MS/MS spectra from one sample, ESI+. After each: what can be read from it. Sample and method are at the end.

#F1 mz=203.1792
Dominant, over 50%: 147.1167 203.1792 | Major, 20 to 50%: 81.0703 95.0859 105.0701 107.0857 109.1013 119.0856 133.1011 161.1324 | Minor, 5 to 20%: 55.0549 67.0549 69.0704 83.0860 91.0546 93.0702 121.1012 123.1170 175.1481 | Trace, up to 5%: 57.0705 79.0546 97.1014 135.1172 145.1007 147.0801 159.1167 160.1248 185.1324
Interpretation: Ion formula C15H23+; adduct and structure open. Estimated probability 1.00. RT 3.8 min.
Peak formulas, by exact mass: 203.1792: C15H23+ precursor | 175.1481: C13H19+ (C2H4 lost) | 161.1324: C12H17+ (C3H6 lost) | 159.1167: C12H15+ (C3H8 lost) | 147.1167: C11H15+ (C4H8 lost) | 135.1172: C10H15+ (C5H8 lost) | 133.1011: C10H13+ (C5H10 lost) | 123.1170: C9H15+ (C6H8 lost) | 121.1012: C9H13+ (C6H10 lost) | 119.0856: C9H11+ (C6H12 lost) | 109.1013: C8H13+ (C7H10 lost) | 107.0857: C8H11+ (C7H12 lost) | 105.0701: C8H9+ (C7H14 lost) | 95.0859: C7H11+ (C8H12 lost) | 93.0702: C7H9+ (C8H14 lost) | 91.0546: C7H7+ (C8H16 lost) | 83.0860: C6H11+ (C9H12 lost) | 81.0703: C6H9+ (C9H14 lost) | 69.0704: C5H9+ (C10H14 lost) | 67.0549: C5H7+ (C10H16 lost) | 57.0705: C4H9+ (C11H14 lost) | 55.0549: C4H7+ (C11H16 lost)

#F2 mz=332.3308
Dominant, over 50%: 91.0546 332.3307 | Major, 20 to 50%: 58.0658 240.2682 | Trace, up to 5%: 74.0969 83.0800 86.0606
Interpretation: [M]+ of C23H42N: Benzyl-dimethyl-tetradecylammonium, CCCCCCCCCCCCCC[N+](C)(C)Cc1ccccc1, or an isomer much like it. Likely class: Benzene and substituted derivatives. Estimated probability 0.97. RT 3.8 min.
Peak formulas, by exact mass: 332.3307: C23H42N+ precursor | 240.2682: C16H34N+ (C7H8 lost) | 91.0546: C7H7+ | 58.0658: C3H8N+
Chance of each structure for C23H42N [M]+: Benzyl-dimethyl-tetradecylammonium, CCCCCCCCCCCCCC[N+](C)(C)Cc1ccccc1: 97% | other: 3%

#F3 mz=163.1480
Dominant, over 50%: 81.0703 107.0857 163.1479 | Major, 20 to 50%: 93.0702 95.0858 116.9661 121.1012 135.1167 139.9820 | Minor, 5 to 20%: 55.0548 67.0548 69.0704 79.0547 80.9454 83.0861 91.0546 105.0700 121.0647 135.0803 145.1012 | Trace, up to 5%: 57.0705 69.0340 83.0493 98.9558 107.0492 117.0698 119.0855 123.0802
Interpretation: Ion formula C12H19+; adduct and structure open. Estimated probability 0.96. RT 3.8 min.
Peak formulas, by exact mass: 163.1479: C12H19+ precursor | 135.1167: C10H15+ (C2H4 lost) | 121.1012: C9H13+ (C3H6 lost) | 119.0855: C9H11+ (C3H8 lost) | 107.0857: C8H11+ (C4H8 lost) | 105.0700: C8H9+ (C4H10 lost) | 95.0858: C7H11+ (C5H8 lost) | 93.0702: C7H9+ (C5H10 lost) | 91.0546: C7H7+ (C5H12 lost) | 83.0861: C6H11+ (C6H8 lost) | 81.0703: C6H9+ (C6H10 lost) | 79.0547: C6H7+ (C6H12 lost) | 69.0704: C5H9+ (C7H10 lost) | 67.0548: C5H7+ (C7H12 lost) | 55.0548: C4H7+ (C8H12 lost)
Chance of each structure for C12H18 [M+H]+: 3,8-dimethyl-1,2,4a,5,6,8a-hexahydronaphthalene, CC1=CC2CCC=C(C)C2CC1: 6% | 1-methyl-4-(3-methylbuta-1,3-dien-2-yl)cyclohexene, C=C(C)C(=C)C1CC=C(C)CC1: 4% | other: 90%

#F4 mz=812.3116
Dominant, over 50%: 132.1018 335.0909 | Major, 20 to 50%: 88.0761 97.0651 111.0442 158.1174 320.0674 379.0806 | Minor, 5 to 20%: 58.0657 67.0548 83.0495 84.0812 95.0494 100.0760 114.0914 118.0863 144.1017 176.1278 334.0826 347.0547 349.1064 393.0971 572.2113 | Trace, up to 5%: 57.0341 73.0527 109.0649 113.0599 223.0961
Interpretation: Likely formula C41H49NO16 ([M+H]+, ion C41H50NO16+). Likely class: Anthracyclines. Estimated probability 0.99. RT 3.8 min.
Peak formulas, by exact mass: 572.2113: C26H36O14+• | 393.0971: C22H17O7+ | 379.0806: C21H15O7+ | 349.1064: C21H17O5+ | 347.0547: C20H11O6+ | 335.0909: C20H15O5+ | 320.0674: C19H12O5+• | 223.0961: C12H15O4+ | 176.1278: C8H18NO3+ | 158.1174: C8H16NO2+ | 144.1017: C7H14NO2+ | 132.1018: C6H14NO2+ | 118.0863: C5H12NO2+ | 114.0914: C6H12NO+ | 113.0599: C6H9O2+ | 111.0442: C6H7O2+ | 109.0649: C7H9O+ | 100.0760: C5H10NO+ | 97.0651: C6H9O+ | 95.0494: C6H7O+ | 88.0761: C4H10NO+ | 84.0812: C5H10N+ | 83.0495: C5H7O+ | 67.0548: C5H7+ | 58.0657: C3H8N+ | 57.0341: C3H5O+
Chance of each structure for C41H49NO16 [M+H]+: 1-Hydroxyauramycin B, COC(=O)C1c2cc3c(c(O)c2C(OC2CC(N(C)C)C(OC4CC5OC6CC(=O)C(C)OC6OC5C(C)O4)C(C)O2)CC1(C)O)C(=O)c1c(O)ccc(O)c1C3=O: 43% | COC(=O)C1c2c(O)c3c(c(O)c2C(OC2CC(N(C)C)C(OC4CC5OC6CC(=O)C(C)OC6OC5C(C)O4)C(C)O2)CC1(C)O)C(=O)c1c(O)cccc1C3=O: 5% | other: 52%

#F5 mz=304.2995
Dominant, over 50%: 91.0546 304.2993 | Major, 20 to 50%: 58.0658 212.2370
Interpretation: [M]+ of C21H38N: Benzododecinium, CCCCCCCCCCCC[N+](C)(C)Cc1ccccc1, or an isomer much like it. Likely class: Benzene and substituted derivatives. Estimated probability 0.97. RT 3.8 min.
Peak formulas, by exact mass: 304.2993: C21H38N+ precursor | 212.2370: C14H30N+ (C7H8 lost) | 91.0546: C7H7+ | 58.0658: C3H8N+
Chance of each structure for C21H38N [M]+: Benzododecinium, CCCCCCCCCCCC[N+](C)(C)Cc1ccccc1: 97% | other: 3%

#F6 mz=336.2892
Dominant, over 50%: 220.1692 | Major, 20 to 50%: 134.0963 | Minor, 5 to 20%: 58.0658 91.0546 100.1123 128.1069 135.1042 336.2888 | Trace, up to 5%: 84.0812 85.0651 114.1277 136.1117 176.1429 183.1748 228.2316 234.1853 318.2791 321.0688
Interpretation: Ion formula C21H38NO2+; adduct and structure open. Likely class: Benzene and substituted derivatives. Estimated probability 0.98. RT 3.8 min.
Peak formulas, by exact mass: 336.2888: C21H38NO2+ precursor | 220.1692: C14H22NO+ (C7H16O lost) | 135.1042: C9H13N+• | 134.0963: C9H12N+ | 128.1069: C7H14NO+ | 100.1123: C6H14N+ | 91.0546: C7H7+ | 58.0658: C3H8N+

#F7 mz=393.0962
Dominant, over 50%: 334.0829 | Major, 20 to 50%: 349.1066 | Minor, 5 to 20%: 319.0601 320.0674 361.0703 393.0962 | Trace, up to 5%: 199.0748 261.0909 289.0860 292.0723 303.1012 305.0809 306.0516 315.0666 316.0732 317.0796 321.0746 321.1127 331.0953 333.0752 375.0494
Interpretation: Ion formula C22H17O7+; adduct and structure open. May be an in-source fragment. Estimated probability 0.92. RT 3.9 min.
Peak formulas, by exact mass: 393.0962: C22H17O7+ precursor | 361.0703: C21H13O6+ (CH4O lost) | 349.1066: C21H17O5+ (CO2 lost) | 334.0829: C20H14O5+• | 320.0674: C19H12O5+• | 319.0601: C19H11O5+ (C3H6O2 lost)

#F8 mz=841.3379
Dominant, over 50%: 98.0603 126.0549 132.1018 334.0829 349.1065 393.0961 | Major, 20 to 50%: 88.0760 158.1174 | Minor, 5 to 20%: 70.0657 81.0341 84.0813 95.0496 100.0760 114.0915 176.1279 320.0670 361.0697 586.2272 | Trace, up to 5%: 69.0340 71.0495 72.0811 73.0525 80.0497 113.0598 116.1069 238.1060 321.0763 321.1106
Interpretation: Likely formula C42H52N2O16 ([M+H]+, ion C42H53N2O16+). Likely class: Anthracyclines. Estimated probability 0.99. RT 3.9 min.
Peak formulas, by exact mass: 349.1065: C21H17O5+ | 334.0829: C20H14O5+• | 321.0763: C19H13O5+ | 176.1279: C8H18NO3+ | 158.1174: C8H16NO2+ | 132.1018: C6H14NO2+ | 126.0549: C6H8NO2+ | 114.0915: C6H12NO+ | 113.0598: C6H9O2+ | 100.0760: C5H10NO+ | 98.0603: C5H8NO+ | 95.0496: C6H7O+ | 88.0760: C4H10NO+ | 84.0813: C5H10N+ | 81.0341: C5H5O+ | 70.0657: C4H8N+
Chance of each structure for C42H52N2O16 [M+H]+: CCC1(O)CC(OC2CC(N(C)C)C(OC3CC(O)C(OC4OC(C)C(=O)C=C4N)C(C)O3)C(C)O2)c2c(cc3c(c2O)C(=O)c2c(O)ccc(O)c2C3=O)C1C(=O)OC: 44% | 11-Hydroxy-aclacinomycin X, CCC1(O)CC(OC2CC(N(C)C)C(OC3CC(O)C(OC4OC(C)C(=O)C=C4N)C(C)O3)C(C)O2)c2c(O)c3c(c(O)c2C1C(=O)OC)C(=O)c1cccc(O)c1C3=O: 11% | other: 45%

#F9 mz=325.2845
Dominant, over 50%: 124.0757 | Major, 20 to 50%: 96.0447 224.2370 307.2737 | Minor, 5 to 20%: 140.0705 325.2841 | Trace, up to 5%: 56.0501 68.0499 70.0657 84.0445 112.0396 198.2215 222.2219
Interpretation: Ion formula C19H37N2O2+; adduct and structure open. Estimated probability 0.98. RT 3.9 min.
Peak formulas, by exact mass: 325.2841: C19H37N2O2+ precursor | 224.2370: C15H30N+ (C4H7NO2 lost) | 198.2215: C13H28N+ (C6H9NO2 lost) | 140.0705: C7H10NO2+ (C12H27N lost) | 124.0757: C7H10NO+ | 96.0447: C5H6NO+

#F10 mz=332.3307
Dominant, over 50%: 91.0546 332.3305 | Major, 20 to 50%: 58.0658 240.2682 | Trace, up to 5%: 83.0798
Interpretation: [M]+ of C23H42N: Benzyl-dimethyl-tetradecylammonium, CCCCCCCCCCCCCC[N+](C)(C)Cc1ccccc1, or an isomer much like it. Likely class: Benzene and substituted derivatives. Estimated probability 0.97. RT 3.9 min.
Peak formulas, by exact mass: 332.3305: C23H42N+ precursor | 240.2682: C16H34N+ (C7H8 lost) | 91.0546: C7H7+ | 58.0658: C3H8N+
Chance of each structure for C23H42N [M]+: Benzyl-dimethyl-tetradecylammonium, CCCCCCCCCCCCCC[N+](C)(C)Cc1ccccc1: 97% | other: 3%

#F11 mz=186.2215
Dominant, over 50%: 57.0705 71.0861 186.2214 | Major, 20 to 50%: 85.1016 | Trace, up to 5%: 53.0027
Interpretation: Ion formula C12H28N+; adduct and structure open. Likely class: Organonitrogen compounds. Estimated probability 1.00. RT 3.9 min.
Peak formulas, by exact mass: 186.2214: C12H28N+ precursor | 85.1016: C6H13+ (C6H15N lost) | 71.0861: C5H11+ (C7H17N lost) | 57.0705: C4H9+ (C8H19N lost)

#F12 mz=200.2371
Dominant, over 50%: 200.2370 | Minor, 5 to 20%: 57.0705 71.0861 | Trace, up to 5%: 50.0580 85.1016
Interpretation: Ion formula C13H30N+; adduct and structure open. Likely class: Organonitrogen compounds. Estimated probability 1.00. RT 3.9 min.
Peak formulas, by exact mass: 200.2370: C13H30N+ precursor | 85.1016: C6H13+ (C7H17N lost) | 71.0861: C5H11+ (C8H19N lost) | 57.0705: C4H9+ (C9H21N lost)

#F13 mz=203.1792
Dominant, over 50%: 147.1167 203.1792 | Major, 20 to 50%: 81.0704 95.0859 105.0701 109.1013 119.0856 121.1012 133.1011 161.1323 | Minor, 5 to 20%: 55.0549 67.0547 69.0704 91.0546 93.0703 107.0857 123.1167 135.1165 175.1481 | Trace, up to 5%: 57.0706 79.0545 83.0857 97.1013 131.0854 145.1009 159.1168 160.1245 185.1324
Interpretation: Ion formula C15H23+; adduct and structure open. Estimated probability 1.00. RT 3.9 min.
Peak formulas, by exact mass: 203.1792: C15H23+ precursor | 175.1481: C13H19+ (C2H4 lost) | 161.1323: C12H17+ (C3H6 lost) | 147.1167: C11H15+ (C4H8 lost) | 135.1165: C10H15+ (C5H8 lost) | 133.1011: C10H13+ (C5H10 lost) | 123.1167: C9H15+ (C6H8 lost) | 121.1012: C9H13+ (C6H10 lost) | 119.0856: C9H11+ (C6H12 lost) | 109.1013: C8H13+ (C7H10 lost) | 107.0857: C8H11+ (C7H12 lost) | 105.0701: C8H9+ (C7H14 lost) | 95.0859: C7H11+ (C8H12 lost) | 93.0703: C7H9+ (C8H14 lost) | 91.0546: C7H7+ (C8H16 lost) | 81.0704: C6H9+ (C9H14 lost) | 69.0704: C5H9+ (C10H14 lost) | 67.0547: C5H7+ (C10H16 lost) | 57.0706: C4H9+ (C11H14 lost) | 55.0549: C4H7+ (C11H16 lost)

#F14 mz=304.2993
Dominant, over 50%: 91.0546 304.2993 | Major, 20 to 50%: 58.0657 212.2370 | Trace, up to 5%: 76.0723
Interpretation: [M]+ of C21H38N: Benzododecinium, CCCCCCCCCCCC[N+](C)(C)Cc1ccccc1, or an isomer much like it. Likely class: Benzene and substituted derivatives. Estimated probability 0.97. RT 3.9 min.
Peak formulas, by exact mass: 304.2993: C21H38N+ precursor | 212.2370: C14H30N+ (C7H8 lost) | 91.0546: C7H7+ | 58.0657: C3H8N+
Chance of each structure for C21H38N [M]+: Benzododecinium, CCCCCCCCCCCC[N+](C)(C)Cc1ccccc1: 97% | other: 3%

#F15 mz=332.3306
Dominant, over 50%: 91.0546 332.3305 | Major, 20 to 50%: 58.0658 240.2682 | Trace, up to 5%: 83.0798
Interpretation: [M]+ of C23H42N: Benzyl-dimethyl-tetradecylammonium, CCCCCCCCCCCCCC[N+](C)(C)Cc1ccccc1, or an isomer much like it. Likely class: Benzene and substituted derivatives. Estimated probability 0.97. RT 4.0 min.
Peak formulas, by exact mass: 332.3305: C23H42N+ precursor | 240.2682: C16H34N+ (C7H8 lost) | 91.0546: C7H7+ | 58.0658: C3H8N+
Chance of each structure for C23H42N [M]+: Benzyl-dimethyl-tetradecylammonium, CCCCCCCCCCCCCC[N+](C)(C)Cc1ccccc1: 97% | other: 3%

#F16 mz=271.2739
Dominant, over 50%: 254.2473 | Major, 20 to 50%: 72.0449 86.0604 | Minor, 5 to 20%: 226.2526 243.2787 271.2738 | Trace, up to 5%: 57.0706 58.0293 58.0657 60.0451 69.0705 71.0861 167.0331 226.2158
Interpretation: Ion formula C16H35N2O+; adduct and structure open. Estimated probability 0.97. RT 4.0 min.
Peak formulas, by exact mass: 271.2738: C16H35N2O+ precursor | 254.2473: C16H32NO+ (NH3 lost) | 226.2526: C15H32N+ (CH3NO lost) | 86.0604: C4H8NO+ (C12H27N lost) | 72.0449: C3H6NO+ (C13H29N lost)

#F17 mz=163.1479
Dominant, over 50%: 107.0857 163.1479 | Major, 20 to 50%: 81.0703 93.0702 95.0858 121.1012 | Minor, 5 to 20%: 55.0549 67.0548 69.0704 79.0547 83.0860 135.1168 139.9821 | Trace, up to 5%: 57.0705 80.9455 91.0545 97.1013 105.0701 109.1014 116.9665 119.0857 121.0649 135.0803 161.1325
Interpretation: Ion formula C12H19+; adduct and structure open. Estimated probability 1.00. RT 4.0 min.
Peak formulas, by exact mass: 163.1479: C12H19+ precursor | 135.1168: C10H15+ (C2H4 lost) | 121.1012: C9H13+ (C3H6 lost) | 109.1014: C8H13+ (C4H6 lost) | 107.0857: C8H11+ (C4H8 lost) | 95.0858: C7H11+ (C5H8 lost) | 93.0702: C7H9+ (C5H10 lost) | 83.0860: C6H11+ (C6H8 lost) | 81.0703: C6H9+ (C6H10 lost) | 79.0547: C6H7+ (C6H12 lost) | 69.0704: C5H9+ (C7H10 lost) | 67.0548: C5H7+ (C7H12 lost) | 55.0549: C4H7+ (C8H12 lost)

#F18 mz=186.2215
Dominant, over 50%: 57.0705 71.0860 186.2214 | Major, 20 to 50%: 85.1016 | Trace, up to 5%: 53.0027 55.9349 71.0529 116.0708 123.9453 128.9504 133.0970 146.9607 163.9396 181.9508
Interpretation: Ion formula C12H28N+; adduct and structure open. Likely class: Organonitrogen compounds. Estimated probability 1.00. RT 4.0 min.
Peak formulas, by exact mass: 186.2214: C12H28N+ precursor | 85.1016: C6H13+ (C6H15N lost) | 71.0860: C5H11+ (C7H17N lost) | 57.0705: C4H9+ (C8H19N lost)

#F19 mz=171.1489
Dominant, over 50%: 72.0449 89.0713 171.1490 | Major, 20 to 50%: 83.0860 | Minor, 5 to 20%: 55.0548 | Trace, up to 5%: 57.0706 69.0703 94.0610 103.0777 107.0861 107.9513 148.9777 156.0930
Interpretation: Likely formula C9H18N2O ([M+H]+, ion C9H19N2O+). Estimated probability 0.90. RT 4.0 min.
Peak formulas, by exact mass: 171.1490: C9H19N2O+ precursor | 89.0713: C3H9N2O+ (C6H10 lost) | 83.0860: C6H11+ (C3H8N2O lost) | 72.0449: C3H6NO+ (C6H13N lost) | 55.0548: C4H7+ (C5H12N2O lost)
Chance of each structure for C9H18N2O [M+H]+: 3-Cyclohexyl-1,1-dimethylurea, CN(C)C(=O)NC1CCCCC1: 28% | other: 72%

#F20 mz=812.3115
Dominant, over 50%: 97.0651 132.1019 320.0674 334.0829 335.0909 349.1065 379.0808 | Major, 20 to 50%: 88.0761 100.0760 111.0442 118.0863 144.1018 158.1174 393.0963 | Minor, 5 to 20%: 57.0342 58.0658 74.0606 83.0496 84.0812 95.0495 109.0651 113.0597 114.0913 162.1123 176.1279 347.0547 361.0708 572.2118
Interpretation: Likely formula C41H49NO16 ([M+H]+, ion C41H50NO16+). Likely class: Anthracyclines. Estimated probability 0.98. RT 4.0 min.
Peak formulas, by exact mass: 572.2118: C29H34NO11+ | 393.0963: C22H17O7+ | 379.0808: C21H15O7+ | 361.0708: C21H13O6+ | 349.1065: C21H17O5+ | 347.0547: C20H11O6+ | 335.0909: C20H15O5+ | 320.0674: C19H12O5+• | 176.1279: C8H18NO3+ | 162.1123: C7H16NO3+ | 158.1174: C8H16NO2+ | 144.1018: C7H14NO2+ | 132.1019: C6H14NO2+ | 118.0863: C5H12NO2+ | 114.0913: C6H12NO+ | 113.0597: C6H9O2+ | 111.0442: C6H7O2+ | 109.0651: C7H9O+ | 100.0760: C5H10NO+ | 97.0651: C6H9O+ | 95.0495: C6H7O+ | 88.0761: C4H10NO+ | 84.0812: C5H10N+ | 83.0496: C5H7O+ | 74.0606: C3H8NO+ | 58.0658: C3H8N+ | 57.0342: C3H5O+
Chance of each structure for C41H49NO16 [M+H]+: 1-Hydroxyauramycin B, COC(=O)C1c2cc3c(c(O)c2C(OC2CC(N(C)C)C(OC4CC5OC6CC(=O)C(C)OC6OC5C(C)O4)C(C)O2)CC1(C)O)C(=O)c1c(O)ccc(O)c1C3=O: 43% | COC(=O)C1c2c(O)c3c(c(O)c2C(OC2CC(N(C)C)C(OC4CC5OC6CC(=O)C(C)OC6OC5C(C)O4)C(C)O2)CC1(C)O)C(=O)c1c(O)cccc1C3=O: 5% | other: 52%

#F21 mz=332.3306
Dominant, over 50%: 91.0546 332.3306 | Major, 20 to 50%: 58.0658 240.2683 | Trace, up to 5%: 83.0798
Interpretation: [M]+ of C23H42N: Benzyl-dimethyl-tetradecylammonium, CCCCCCCCCCCCCC[N+](C)(C)Cc1ccccc1, or an isomer much like it. Likely class: Benzene and substituted derivatives. Estimated probability 0.97. RT 4.0 min.
Peak formulas, by exact mass: 332.3306: C23H42N+ precursor | 240.2683: C16H34N+ (C7H8 lost) | 91.0546: C7H7+ | 58.0658: C3H8N+
Chance of each structure for C23H42N [M]+: Benzyl-dimethyl-tetradecylammonium, CCCCCCCCCCCCCC[N+](C)(C)Cc1ccccc1: 97% | other: 3%

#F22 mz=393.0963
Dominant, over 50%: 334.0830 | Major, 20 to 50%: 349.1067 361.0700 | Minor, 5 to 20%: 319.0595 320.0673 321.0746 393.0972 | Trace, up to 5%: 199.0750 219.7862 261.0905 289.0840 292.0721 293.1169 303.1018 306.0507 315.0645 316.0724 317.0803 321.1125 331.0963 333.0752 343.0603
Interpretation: Ion formula C22H17O7+; adduct and structure open. May be an in-source fragment. Estimated probability 0.92. RT 4.0 min.
Peak formulas, by exact mass: 393.0972: C22H17O7+ precursor | 361.0700: C21H13O6+ (CH4O lost) | 349.1067: C21H17O5+ (CO2 lost) | 334.0830: C20H14O5+• | 333.0752: C20H13O5+ (C2H4O2 lost) | 320.0673: C19H12O5+• | 319.0595: C19H11O5+ (C3H6O2 lost)

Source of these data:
Organism or sample type: Streptomyces sp.
Acquired on: Q Exactive HF
Study design: Non-targeted metabolomics of extracts from Streptomyces isolates, intended for natural product discovery in a teaching class. Extracts of several isolates are compared with a media blank and a QC mix.
Title: Tuebingen Natural Product discover Class
MassIVE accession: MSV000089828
